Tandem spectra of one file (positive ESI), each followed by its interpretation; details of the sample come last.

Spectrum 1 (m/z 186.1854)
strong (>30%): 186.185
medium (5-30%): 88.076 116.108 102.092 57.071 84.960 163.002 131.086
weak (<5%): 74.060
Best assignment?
Ion C11H24NO+, likely [M+H]+ of C11H23NO; structure open. Confidence 0.97. Retention 5.5 min.
Candidates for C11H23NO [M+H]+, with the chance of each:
  undecanamide, CCCCCCCCCCC(N)=O (30%)
  none of these (70%)
Peak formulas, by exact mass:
  57.071 = C4H9+ (C7H15NO lost)
  74.060 = C3H8NO+ (C8H16 lost)
  88.076 = C4H10NO+ (C7H14 lost)
  102.092 = C5H12NO+ (C6H12 lost)
  116.108 = C6H14NO+ (C5H10 lost)
  186.185 = C11H24NO+ (precursor)

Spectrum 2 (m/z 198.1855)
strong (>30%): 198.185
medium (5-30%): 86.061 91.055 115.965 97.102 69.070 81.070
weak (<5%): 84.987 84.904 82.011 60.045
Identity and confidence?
Ion C12H24NO+, likely [M+H]+ of C12H23NO; structure open. Confidence 0.95. Retention 5.5 min.
Candidates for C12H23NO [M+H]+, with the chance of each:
  Azacyclotridecan-2-one, O=C1CCCCCCCCCCCN1 (29%)
  4-(2,2,3-trimethylcyclopentyl)butanamide, CC1CCC(CCCC(N)=O)C1(C)C (5%)
  none of these (66%)
Peak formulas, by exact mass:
  60.045 = C2H6NO+ (C10H18 lost)
  69.070 = C5H9+ (C7H15NO lost)
  81.070 = C6H9+ (C6H15NO lost)
  86.061 = C4H8NO+ (C8H16 lost)
  91.055 = C7H7+ (C5H17NO lost)
  97.102 = C7H13+ (C5H11NO lost)
  198.185 = C12H24NO+ (precursor)

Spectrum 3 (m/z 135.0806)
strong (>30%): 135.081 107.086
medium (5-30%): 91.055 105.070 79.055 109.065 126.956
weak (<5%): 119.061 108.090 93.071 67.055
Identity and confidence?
Composition C9H11O+; not identified further. Confidence 1.00. Retention 5.5 min.
Peak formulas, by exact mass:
  79.055 = C6H7+ (C3H4O lost)
  91.055 = C7H7+ (C2H4O lost)
  105.070 = C8H9+ (CH2O lost)
  107.086 = C8H11+ (CO lost)
  109.065 = C7H9O+ (C2H2 lost)
  135.081 = C9H11O+ (precursor)

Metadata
Species: Rattus norvegicus
Mass spectrometer: Q Exactive
Study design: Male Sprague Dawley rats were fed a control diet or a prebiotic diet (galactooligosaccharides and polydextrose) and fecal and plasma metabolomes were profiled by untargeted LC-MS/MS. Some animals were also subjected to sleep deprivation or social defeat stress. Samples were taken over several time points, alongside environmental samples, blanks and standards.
Sample metadata: method: C18 reverse phase, positive mode, Q Exactive; extract: methanol-water methanol-water (4:1); sleep: ad libitum; latitude and longitude as deposited: 42.06 N, 87.67 W; material: blood plasma; time: time point 4; strain: Sprague Dawley; treatment: prebiotic diet (GOS and polydextrose)
Dataset: ONR Primary - Stool and Plasma
Repository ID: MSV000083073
